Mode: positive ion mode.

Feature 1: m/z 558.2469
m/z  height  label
70.0655  20.2  C4H8N+
72.0811  3.0  C4H10N+
84.0808  4.3  C5H10N+
86.0966  20.9  C5H12N+
110.0715  4.3  C5H8N3+
116.0710  7.1  C5H10NO2+
120.0812  6.1
126.0222  14.7
127.0252  3.6
129.1022  4.1  C6H13N2O+
130.1586  3.1  C8H20N+
422.9159  3.4
520.2269  12.8  C27H31FN7OS+
540.2356  4.3  C27H32F2N7OS+
558.2473  100.0  C27H34F2N7O2S+ (precursor)
Which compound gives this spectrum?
Formula C27H33F2N7O2S ([M+H]+), rings plus double bonds: 14. No structure assigned. Elutes at 236 s.

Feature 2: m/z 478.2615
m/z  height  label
85.0650  4.0  C5H9O+
86.0963  4.7  C5H12N+
95.0857  5.8  C7H11+
126.0221  100.0  C2H8NO3S+
145.1011  4.0  C11H13+
157.1012  11.0  C12H13+
197.1327  17.1  C15H17+
199.1485  5.4  C15H19+
208.0642  54.9  C7H14NO4S+
209.1330  4.1  C16H17+
211.1486  11.8  C16H19+
223.1496  6.1
227.1439  10.6  C16H19O+
235.1487  11.2  C18H19+
253.1588  4.8  C18H21O+
317.2274  15.7  C24H29+
335.2371  89.1  C24H31O+
336.2399  5.1
353.2493  12.1  C24H33O2+
460.2523  44.7  C26H38NO4S+
478.2650  53.0  C26H40NO5S+ (precursor)
Best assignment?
The ion is C26H40NO5S+. Likely class: Steroids and steroid derivatives. Elutes at 244 s.

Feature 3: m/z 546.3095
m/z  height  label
107.0856  5.1  C8H11+
126.0220  4.1
138.0221  20.1
147.1171  4.6  C11H15+
156.0327  100.0  C3H10NO4S+
159.1172  4.7  C12H15+
185.1330  4.6  C14H17+
199.1484  7.3  C15H19+
209.1329  21.1  C16H17+
213.1641  9.5  C16H21+
225.1644  4.7  C17H21+
227.1437  15.2  C16H19O+
227.1790  6.5  C17H23+
238.0742  9.7  C8H16NO5S+
319.2422  26.9  C24H31+
320.2451  4.2
337.2527  56.3  C24H33O+
338.2552  6.8
492.2787  65.7  C27H42NO5S+
493.2821  12.1
510.2897  4.9  C27H44NO6S+
Identity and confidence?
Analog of Cys-CA (CC(CCC(=O)NC(CS)C(=O)O)C1CCC2C3C(O)CC4CC(O)CCC4(C)C3CC(O)C12C); mass difference +34.0055, +H2O2. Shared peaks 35, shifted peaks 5. Ion C27H48NO8S+, neutral C27H47NO8S. Likely change: two hydroxyls across a double bond. The link is tentative. Elutes at 245 s.
